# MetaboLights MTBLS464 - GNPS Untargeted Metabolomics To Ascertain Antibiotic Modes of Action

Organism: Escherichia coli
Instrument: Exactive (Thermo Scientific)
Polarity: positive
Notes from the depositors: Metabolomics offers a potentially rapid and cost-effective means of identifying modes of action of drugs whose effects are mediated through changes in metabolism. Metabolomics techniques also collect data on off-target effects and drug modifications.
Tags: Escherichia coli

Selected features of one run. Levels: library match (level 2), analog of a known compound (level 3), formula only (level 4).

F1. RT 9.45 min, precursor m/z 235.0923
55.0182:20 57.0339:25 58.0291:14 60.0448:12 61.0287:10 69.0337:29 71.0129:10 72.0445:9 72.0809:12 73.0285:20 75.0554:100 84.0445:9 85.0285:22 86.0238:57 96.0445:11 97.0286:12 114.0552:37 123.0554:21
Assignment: Likely formula C8H14N2O6 ([M+H]+, ion C8H15N2O6+).
Annotated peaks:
- m/z 55.0182 C3H3O+
- m/z 57.0339 C3H5O+
- m/z 58.0291 C2H4NO+
- m/z 60.0448 C2H6NO+
- m/z 61.0287 C2H5O2+
- m/z 69.0337 C4H5O+
- m/z 71.0129 C3H3O2+
- m/z 72.0445 C3H6NO+
- m/z 72.0809 C4H10N+
- m/z 73.0285 C3H5O2+
- m/z 75.0554 C2H7N2O+
- m/z 84.0445 C4H6NO+
- m/z 85.0285 C4H5O2+
- m/z 86.0238 C3H4NO2+
- m/z 96.0445 C5H6NO+
- m/z 97.0286 C5H5O2+
- m/z 114.0552 C5H8NO2+
- m/z 123.0554 C6H7N2O+
Candidates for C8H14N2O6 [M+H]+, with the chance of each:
- O=CNCC(=O)NC1OC(CO)C(O)C1O (0.28)
- NC(=O)CN(C=O)C1OC(CO)C(O)C1O (0.14)
- not listed (0.58)

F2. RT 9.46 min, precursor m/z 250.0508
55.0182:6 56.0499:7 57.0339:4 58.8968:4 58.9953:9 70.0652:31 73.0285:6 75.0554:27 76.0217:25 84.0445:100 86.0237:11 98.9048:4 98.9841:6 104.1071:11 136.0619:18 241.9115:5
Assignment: Ion formula C7H17KNO4S+; adduct and structure open. Another ion of the same compound would help confirm this.
Annotated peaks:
- m/z 55.0182 C3H3O+
- m/z 56.0499 C3H6N+
- m/z 57.0339 C3H5O+
- m/z 58.9953 C2H3S+
- m/z 70.0652 C4H8N+
- m/z 73.0285 C3H5O2+
- m/z 76.0217 C2H6NS+
- m/z 84.0445 C4H6NO+
- m/z 86.0237 C3H4NO2+
- m/z 98.9841 C2H4KO2+
- m/z 104.1071 C5H14NO+

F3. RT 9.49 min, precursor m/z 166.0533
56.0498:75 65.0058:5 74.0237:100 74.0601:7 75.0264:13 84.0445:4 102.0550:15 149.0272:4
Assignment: C5H11NO3S, seen as [M+H]+. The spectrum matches Methionine sulfoxide, C[S+]([O-])CCC(N)C(=O)O (MSI level 2). Belongs to Organic acids and derivatives > Carboxylic acids and derivatives.
Annotated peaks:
- m/z 56.0498 C3H6N+
- m/z 65.0058 CH5OS+
- m/z 74.0237 C2H4NO2+ (loss of C3H8OS)
- m/z 74.0601 C3H8NO+ (loss of C2H4O2S)
- m/z 84.0445 C4H6NO+ (loss of CH6O2S)
- m/z 102.0550 C4H8NO2+ (*CCC(N)C(=O)O)
- m/z 149.0272 C5H9O3S+ (loss of NH3)

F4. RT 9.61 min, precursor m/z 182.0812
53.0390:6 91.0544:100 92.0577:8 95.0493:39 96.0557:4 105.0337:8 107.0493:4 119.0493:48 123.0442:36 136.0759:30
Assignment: Level 2: Tyrosine | C9H11NO3 | [M+H]+ | NC(Cc1ccc(O)cc1)C(=O)O. Class: Carboxylic acids and derivatives.
Annotated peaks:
- m/z 91.0544 C7H7+ benzyl/tropylium
- m/z 95.0493 C6H7O+ (*c1ccc(O)cc1)
- m/z 119.0493 C8H7O+ (loss of CH5NO2)
- m/z 123.0442 C7H7O2+ (loss of C2H5NO)
- m/z 136.0759 C8H10NO+ tyrosine immonium

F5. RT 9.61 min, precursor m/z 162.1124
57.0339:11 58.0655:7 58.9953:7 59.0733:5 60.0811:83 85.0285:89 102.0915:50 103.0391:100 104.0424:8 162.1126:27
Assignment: Ion formula C7H16NO3+; adduct and structure open. Likely class: Organonitrogen compounds.
Annotated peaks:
- m/z 57.0339 C3H5O+
- m/z 58.0655 C3H8N+
- m/z 60.0811 C3H10N+
- m/z 85.0285 C4H5O2+ (loss of C3H11NO)
- m/z 102.0915 C5H12NO+ (loss of C2H4O2)
- m/z 103.0391 C4H7O3+ (loss of C3H9N)
- m/z 162.1126 C7H16NO3+ (precursor)

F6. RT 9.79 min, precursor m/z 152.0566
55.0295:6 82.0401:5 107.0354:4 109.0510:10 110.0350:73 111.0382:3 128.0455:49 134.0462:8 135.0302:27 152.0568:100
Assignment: Putatively guanine (C5H5N5O, [M+H]+): Nc1nc(=O)c2[nH]cnc2[nH]1. Belongs to Organoheterocyclic compounds / Imidazopyrimidines.
Annotated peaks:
- m/z 109.0510 C4H5N4+ (loss of HNCO)
- m/z 110.0350 C4H4N3O+ (loss of CH2N2)
- m/z 134.0462 C5H4N5+ (loss of H2O)
- m/z 135.0302 C5H3N4O+ (loss of NH3)
- m/z 152.0568 C5H6N5O+ (precursor)

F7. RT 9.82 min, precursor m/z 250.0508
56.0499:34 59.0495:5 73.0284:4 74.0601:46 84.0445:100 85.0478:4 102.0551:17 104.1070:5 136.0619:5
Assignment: Ion formula C7H17KNO4S+; adduct and structure open. Another ion of the same compound would help confirm this.
Annotated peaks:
- m/z 56.0499 C3H6N+
- m/z 59.0495 C3H7O+
- m/z 73.0284 C3H5O2+
- m/z 74.0601 C3H8NO+
- m/z 84.0445 C4H6NO+
- m/z 102.0551 C4H8NO2+
- m/z 104.1070 C5H14NO+

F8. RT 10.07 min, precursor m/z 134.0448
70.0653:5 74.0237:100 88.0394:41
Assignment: Best structure, with high confidence: Aspartic acid, NC(CC(=O)O)C(=O)O (C4H7NO4, [M+H]+). Likely class: Carboxylic acids and derivatives.
Annotated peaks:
- m/z 74.0237 C2H4NO2+ (loss of C2H4O2)
- m/z 88.0394 C3H6NO2+ (loss of CH2O2)
Candidates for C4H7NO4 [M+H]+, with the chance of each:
- Aspartic acid, NC(CC(=O)O)C(=O)O (0.94)
- not listed (0.06)

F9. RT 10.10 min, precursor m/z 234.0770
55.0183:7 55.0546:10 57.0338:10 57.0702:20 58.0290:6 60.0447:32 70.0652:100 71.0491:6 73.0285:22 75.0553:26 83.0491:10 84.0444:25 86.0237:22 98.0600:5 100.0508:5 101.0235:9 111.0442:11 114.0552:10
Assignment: Ion formula C7H17NNaO4S+; adduct and structure open. Another ion of the same compound would help confirm this.
Annotated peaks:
- m/z 55.0183 C3H3O+
- m/z 55.0546 C4H7+
- m/z 57.0338 C3H5O+
- m/z 57.0702 C4H9+
- m/z 58.0290 C2H4NO+
- m/z 60.0447 C2H6NO+
- m/z 70.0652 C4H8N+
- m/z 71.0491 C4H7O+
- m/z 73.0285 C3H5O2+
- m/z 83.0491 C5H7O+
- m/z 84.0444 C4H6NO+
- m/z 86.0237 C3H4NO2+
- m/z 98.0600 C5H8NO+
- m/z 101.0235 C4H5O3+
- m/z 111.0442 C6H7O2+
- m/z 114.0552 C5H8NO2+

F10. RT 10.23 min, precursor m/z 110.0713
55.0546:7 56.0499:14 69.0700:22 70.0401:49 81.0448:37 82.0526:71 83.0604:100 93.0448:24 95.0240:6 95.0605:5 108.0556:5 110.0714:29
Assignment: Ion formula C5H8N3+; adduct and structure open.
Annotated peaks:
- m/z 55.0546 C4H7+ (loss of CHN3)
- m/z 56.0499 C3H6N+ (loss of C2H2N2)
- m/z 81.0448 C4H5N2+ (loss of CH3N)
- m/z 83.0604 C4H7N2+ (loss of HCN)
- m/z 93.0448 C5H5N2+ (loss of NH3)
- m/z 110.0714 C5H8N3+ (precursor)

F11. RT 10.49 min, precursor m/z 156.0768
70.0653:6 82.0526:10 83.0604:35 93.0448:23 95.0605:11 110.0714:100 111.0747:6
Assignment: Putatively histidine (C6H9N3O2, [M+H]+): NC(Cc1c[nH]cn1)C(=O)O. Compound class: Organic acids and derivatives / Carboxylic acids and derivatives.
Annotated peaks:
- m/z 83.0604 C4H7N2+ (*Cc1c[nH]cn1)
- m/z 93.0448 C5H5N2+ (loss of CH5NO2)
- m/z 95.0605 C5H7N2+ (loss of CH3NO2)
- m/z 110.0714 C5H8N3+ histidine immonium

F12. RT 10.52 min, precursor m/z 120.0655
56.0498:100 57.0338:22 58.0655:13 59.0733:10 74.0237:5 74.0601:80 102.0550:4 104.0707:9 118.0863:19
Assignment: Likely formula C4H9NO3 ([M+H]+, ion C4H10NO3+). Likely class: Carboxylic acids and derivatives.
Annotated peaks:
- m/z 56.0498 C3H6N+ (loss of CH2O2 + H2O)
- m/z 57.0338 C3H5O+ (loss of CH5NO2)
- m/z 58.0655 C3H8N+ (loss of CH2O3)
- m/z 74.0237 C2H4NO2+ (loss of C2H6O)
- m/z 74.0601 C3H8NO+ (loss of CH2O2)
- m/z 102.0550 C4H8NO2+ (loss of H2O)
Candidates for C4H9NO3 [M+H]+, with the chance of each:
- threonine, CC(O)C(N)C(=O)O (0.12)
- not listed (0.88)

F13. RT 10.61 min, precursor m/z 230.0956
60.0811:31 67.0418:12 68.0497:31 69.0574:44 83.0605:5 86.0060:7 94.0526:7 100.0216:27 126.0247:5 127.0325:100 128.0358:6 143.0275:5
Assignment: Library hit: Ergothioneine; C9H15N3O2S; [M+H]+; C[N+](C)(C)C(Cc1c[nH]c(=S)[nH]1)C(=O)[O-]. Belongs to Organic acids and derivatives / Carboxylic acids and derivatives.
Annotated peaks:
- m/z 60.0811 C3H10N+ protonated trimethylamine
- m/z 68.0497 C4H6N+
- m/z 83.0605 C4H7N2+
- m/z 86.0060 C3H4NS+
- m/z 100.0216 C4H6NS+
- m/z 127.0325 C5H7N2S+
- m/z 143.0275 C5H7N2OS+ (loss of C4H9NO)

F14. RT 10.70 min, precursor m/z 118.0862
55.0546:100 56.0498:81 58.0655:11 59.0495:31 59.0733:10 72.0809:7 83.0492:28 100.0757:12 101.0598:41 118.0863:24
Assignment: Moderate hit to 5-aminopentanoate, NCCCCC(=O)O; C5H11NO2 as [M+H]+. The formula is firmer than the structure. Could also be 3-Amino-2,2-dimethylpropanoic acid (CC(C)(CN)C(=O)O). (Organic acids and derivatives / Carboxylic acids and derivatives).
Annotated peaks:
- m/z 55.0546 C4H7+ (loss of CH5NO2)
- m/z 56.0498 C3H6N+ (loss of C2H6O2)
- m/z 59.0495 C3H7O+ (loss of C2H5NO)
- m/z 72.0809 C4H10N+ (loss of CH2O2)
- m/z 83.0492 C5H7O+ (loss of H2O + NH3)
- m/z 100.0757 C5H10NO+ (loss of H2O)
- m/z 101.0598 C5H9O2+ (loss of NH3)
- m/z 118.0863 C5H12NO2+ (precursor)

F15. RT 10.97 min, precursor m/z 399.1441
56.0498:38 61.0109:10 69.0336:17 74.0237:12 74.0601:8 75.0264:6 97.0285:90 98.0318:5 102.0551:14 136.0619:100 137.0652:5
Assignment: C15H23N6O5S, seen as [M]+. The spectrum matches S-adenosyl-L-methionine, n1cnc(N)c2ncn(C3OC(C[S+](C)CCC(N)C(=O)O)C(O)C3O)c12 (MSI level 2). Compound class: 5-deoxyribonucleosides.
Annotated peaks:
- m/z 56.0498 C3H6N+
- m/z 61.0109 C2H5S+
- m/z 69.0336 C4H5O+
- m/z 74.0237 C2H4NO2+
- m/z 74.0601 C3H8NO+
- m/z 75.0264 C3H7S+
- m/z 97.0285 C5H5O2+
- m/z 102.0551 C4H8NO2+ (*CCC(N)C(=O)O)
- m/z 136.0619 C5H6N5+ protonated adenine

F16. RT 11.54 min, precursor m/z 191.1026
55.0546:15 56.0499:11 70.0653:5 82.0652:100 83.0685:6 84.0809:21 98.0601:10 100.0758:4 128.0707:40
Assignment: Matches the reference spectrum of 2,6-diaminopimelic acid. Formula C7H14N2O4, ion [M+H]+, structure NC(CCCC(N)C(=O)O)C(=O)O. Belongs to Organic acids and derivatives > Carboxylic acids and derivatives.
Annotated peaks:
- m/z 55.0546 C4H7+
- m/z 56.0499 C3H6N+
- m/z 82.0652 C5H8N+
- m/z 84.0809 C5H10N+
- m/z 100.0758 C5H10NO+ (loss of C2H5NO3)
- m/z 128.0707 C6H10NO2+ (loss of CH5NO2)

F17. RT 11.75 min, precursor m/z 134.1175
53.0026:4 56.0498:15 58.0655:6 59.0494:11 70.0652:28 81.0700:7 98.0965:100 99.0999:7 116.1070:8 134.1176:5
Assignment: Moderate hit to Diisopropanolamine, CC(O)CNCC(C)O; C6H15NO2 as [M+H]+. The formula is firmer than the structure.
Annotated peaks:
- m/z 56.0498 C3H6N+ (loss of C3H10O2)
- m/z 58.0655 C3H8N+ (loss of C3H8O2)
- m/z 59.0494 C3H7O+ (loss of C3H9NO)
- m/z 70.0652 C4H8N+ (loss of C2H8O2)
- m/z 81.0700 C6H9+ (loss of 2 H2O + NH3)
- m/z 98.0965 C6H12N+ (loss of 2 H2O)
- m/z 116.1070 C6H14NO+ (loss of H2O)
- m/z 134.1176 C6H16NO2+ (precursor)

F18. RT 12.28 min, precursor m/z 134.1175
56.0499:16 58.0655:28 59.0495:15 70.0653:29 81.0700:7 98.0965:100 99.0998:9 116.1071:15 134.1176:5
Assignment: Formula C6H15NO2, ion [M+H]+. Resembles Diisopropanolamine (CC(O)CNCC(C)O) but not peak for peak; possibly an isomer.
Annotated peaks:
- m/z 56.0499 C3H6N+ (loss of C3H10O2)
- m/z 58.0655 C3H8N+ (loss of C3H8O2)
- m/z 59.0495 C3H7O+ (loss of C3H9NO)
- m/z 70.0653 C4H8N+ (loss of C2H8O2)
- m/z 81.0700 C6H9+ (loss of 2 H2O + NH3)
- m/z 98.0965 C6H12N+ (loss of 2 H2O)
- m/z 116.1071 C6H14NO+ (loss of H2O)
- m/z 134.1176 C6H16NO2+ (precursor)

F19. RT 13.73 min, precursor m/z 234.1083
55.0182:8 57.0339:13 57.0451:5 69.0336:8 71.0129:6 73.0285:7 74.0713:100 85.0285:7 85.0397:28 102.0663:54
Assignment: Likely formula C8H15N3O5 ([M+H]+, ion C8H16N3O5+). Likely class: Organooxygen compounds.
Annotated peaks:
- m/z 55.0182 C3H3O+
- m/z 57.0339 C3H5O+
- m/z 57.0451 C2H5N2+
- m/z 69.0336 C4H5O+
- m/z 71.0129 C3H3O2+
- m/z 73.0285 C3H5O2+
- m/z 85.0285 C4H5O2+
- m/z 85.0397 C3H5N2O+
- m/z 102.0663 C3H8N3O+

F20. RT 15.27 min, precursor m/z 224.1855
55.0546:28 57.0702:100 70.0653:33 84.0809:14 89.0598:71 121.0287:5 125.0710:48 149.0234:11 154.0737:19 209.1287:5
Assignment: Ion formula C10H26NO4+; adduct and structure open. Likely class: Organooxygen compounds.
Annotated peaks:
- m/z 55.0546 C4H7+
- m/z 57.0702 C4H9+
- m/z 89.0598 C4H9O2+

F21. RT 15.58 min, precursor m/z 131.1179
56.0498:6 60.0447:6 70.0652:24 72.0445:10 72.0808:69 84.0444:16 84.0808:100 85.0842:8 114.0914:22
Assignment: Likely formula C6H14N2O ([M+H]+, ion C6H15N2O+).
Annotated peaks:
- m/z 56.0498 C3H6N+ (loss of C3H9NO)
- m/z 60.0447 C2H6NO+ (loss of C4H9N)
- m/z 70.0652 C4H8N+ (loss of C2H7NO)
- m/z 72.0445 C3H6NO+ (loss of C3H9N)
- m/z 72.0808 C4H10N+ (loss of C2H5NO)
- m/z 84.0808 C5H10N+ (loss of CH5NO)
- m/z 114.0914 C6H12NO+ (loss of NH3)
Candidates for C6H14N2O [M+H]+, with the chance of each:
- NCCCCNCC=O (in silico) (0.19)
- N-acetylputrescine, CC(=O)NCCCCN (0.03)
- not listed (0.78)

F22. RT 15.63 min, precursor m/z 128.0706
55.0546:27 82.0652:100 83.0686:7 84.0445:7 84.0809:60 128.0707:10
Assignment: Ion formula C6H10NO2+; adduct and structure open.
Annotated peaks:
- m/z 55.0546 C4H7+ (loss of C2H3NO2)
- m/z 82.0652 C5H8N+ (loss of CH2O2)
- m/z 84.0445 C4H6NO+ (loss of C2H4O)
- m/z 84.0809 C5H10N+ (loss of CO2)
- m/z 128.0707 C6H10NO2+ (precursor)
Candidates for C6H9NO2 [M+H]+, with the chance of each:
- 2,3,4,5-tetrahydropyridine-2-carboxylic acid, O=C(O)C1CCCC=N1 (0.14)
- not listed (0.86)

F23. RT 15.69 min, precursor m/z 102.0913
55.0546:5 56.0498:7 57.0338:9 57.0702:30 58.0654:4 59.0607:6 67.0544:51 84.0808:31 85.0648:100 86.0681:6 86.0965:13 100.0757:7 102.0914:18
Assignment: Ion formula C5H12NO+; adduct and structure open.
Annotated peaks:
- m/z 55.0546 C4H7+ (loss of CH5NO)
- m/z 56.0498 C3H6N+ (loss of C2H6O)
- m/z 57.0338 C3H5O+ (loss of C2H7N)
- m/z 57.0702 C4H9+ (loss of CH3NO)
- m/z 58.0654 C3H8N+ (loss of C2H4O)
- m/z 67.0544 C5H7+ (loss of H2O + NH3)
- m/z 84.0808 C5H10N+ (loss of H2O)
- m/z 85.0648 C5H9O+ (loss of NH3)
- m/z 102.0914 C5H12NO+ (precursor)

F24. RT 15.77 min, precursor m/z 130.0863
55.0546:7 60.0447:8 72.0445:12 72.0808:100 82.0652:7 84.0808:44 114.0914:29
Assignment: Likely formula C6H11NO2 ([M+H]+, ion C6H12NO2+). Likely class: Carboxylic acids and derivatives.
Annotated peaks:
- m/z 55.0546 C4H7+ (loss of C2H5NO2)
- m/z 60.0447 C2H6NO+ (loss of C4H6O)
- m/z 72.0445 C3H6NO+ (loss of C3H6O)
- m/z 72.0808 C4H10N+ (loss of C2H2O2)
- m/z 82.0652 C5H8N+ (loss of CH4O2)
- m/z 84.0808 C5H10N+ (loss of CH2O2)
Candidates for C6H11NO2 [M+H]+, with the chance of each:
- Pipecolic acid, O=C(O)C1CCCCN1 (0.16)
- 2-iminohexanoic acid, CCCCC(=N)C(=O)O (0.04)
- not listed (0.80)

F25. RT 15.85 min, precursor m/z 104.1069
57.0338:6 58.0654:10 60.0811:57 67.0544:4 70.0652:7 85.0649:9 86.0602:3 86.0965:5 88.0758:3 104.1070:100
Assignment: Ion formula C5H14NO+; adduct and structure open. Likely class: Organonitrogen compounds.
Annotated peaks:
- m/z 57.0338 C3H5O+ (loss of C2H9N)
- m/z 58.0654 C3H8N+ (loss of C2H6O)
- m/z 60.0811 C3H10N+ (loss of C2H4O)
- m/z 70.0652 C4H8N+ (loss of CH6O)
- m/z 86.0965 C5H12N+ (loss of H2O)
- m/z 88.0758 C4H10NO+ (loss of CH4)
- m/z 104.1070 C5H14NO+ (precursor)

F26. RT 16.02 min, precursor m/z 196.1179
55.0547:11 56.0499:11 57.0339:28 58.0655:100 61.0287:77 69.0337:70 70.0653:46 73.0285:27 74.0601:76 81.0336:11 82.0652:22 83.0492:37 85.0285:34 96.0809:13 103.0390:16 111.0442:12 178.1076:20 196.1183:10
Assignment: [M+H]+ of meglumine (C7H17NO5); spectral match. CNCC(O)C(O)C(O)C(O)CO. Belongs to Organic oxygen compounds > Organooxygen compounds.
Annotated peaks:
- m/z 55.0547 C4H7+
- m/z 56.0499 C3H6N+
- m/z 57.0339 C3H5O+
- m/z 58.0655 C3H8N+
- m/z 61.0287 C2H5O2+
- m/z 69.0337 C4H5O+
- m/z 70.0653 C4H8N+
- m/z 73.0285 C3H5O2+
- m/z 74.0601 C3H8NO+
- m/z 81.0336 C5H5O+
- m/z 82.0652 C5H8N+
- m/z 83.0492 C5H7O+
- m/z 85.0285 C4H5O2+
- m/z 96.0809 C6H10N+
- m/z 103.0390 C4H7O3+ (loss of C3H11NO2)
- m/z 111.0442 C6H7O2+ (loss of CH11NO3)
- m/z 178.1076 C7H16NO4+ (loss of H2O)
- m/z 196.1183 C7H18NO5+ (precursor)

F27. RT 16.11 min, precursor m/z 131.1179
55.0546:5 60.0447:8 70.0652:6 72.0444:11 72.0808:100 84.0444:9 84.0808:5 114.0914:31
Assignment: Level 2: N-acetylputrescine | C6H14N2O | [M+H]+ | N(CCCCN)C(C)=O. Compound class: Organic acids and derivatives / Carboximidic acids and derivatives.
Annotated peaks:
- m/z 55.0546 C4H7+ (loss of C2H8N2O)
- m/z 60.0447 C2H6NO+ (loss of C4H9N)
- m/z 72.0444 C3H6NO+ (loss of C3H9N)
- m/z 72.0808 C4H10N+ (*CCCCN)
- m/z 114.0914 C6H12NO+ (loss of NH3)

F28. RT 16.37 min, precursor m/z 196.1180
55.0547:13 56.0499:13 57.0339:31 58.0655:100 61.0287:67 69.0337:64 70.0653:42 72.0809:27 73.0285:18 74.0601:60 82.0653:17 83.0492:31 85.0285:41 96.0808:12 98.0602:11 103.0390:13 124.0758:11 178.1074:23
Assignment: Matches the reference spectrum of meglumine. Formula C7H17NO5, ion [M+H]+, structure CNCC(O)C(O)C(O)C(O)CO. (Organic oxygen compounds > Organooxygen compounds).
Annotated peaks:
- m/z 55.0547 C4H7+
- m/z 56.0499 C3H6N+
- m/z 57.0339 C3H5O+
- m/z 58.0655 C3H8N+
- m/z 61.0287 C2H5O2+
- m/z 69.0337 C4H5O+
- m/z 70.0653 C4H8N+
- m/z 73.0285 C3H5O2+
- m/z 74.0601 C3H8NO+
- m/z 82.0653 C5H8N+
- m/z 83.0492 C5H7O+
- m/z 85.0285 C4H5O2+
- m/z 96.0808 C6H10N+
- m/z 98.0602 C5H8NO+ (loss of C2H10O4)
- m/z 103.0390 C4H7O3+ (loss of C3H11NO2)
- m/z 124.0758 C7H10NO+ (loss of H8O4)
- m/z 178.1074 C7H16NO4+ (loss of H2O)

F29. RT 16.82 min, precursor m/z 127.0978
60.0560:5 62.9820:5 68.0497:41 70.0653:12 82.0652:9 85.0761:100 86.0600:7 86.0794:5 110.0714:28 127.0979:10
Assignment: Likely formula C5H10N4 ([M+H]+, ion C5H11N4+). Likely class: Organonitrogen compounds.
Annotated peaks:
- m/z 68.0497 C4H6N+ (loss of CH5N3)
- m/z 70.0653 C4H8N+ (loss of CH3N3)
- m/z 85.0761 C4H9N2+ (loss of CH2N2)
- m/z 110.0714 C5H8N3+ (loss of NH3)
- m/z 127.0979 C5H11N4+ (precursor)
Candidates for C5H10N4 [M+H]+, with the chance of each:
- 2-(3-cyanopropyl)guanidine, N#CCCCN=C(N)N (0.49)
- 5,6-dihydro-1H-pyridazine-2-carboximidamide, N=C(N)N1C=CCCN1 (0.04)
- not listed (0.47)
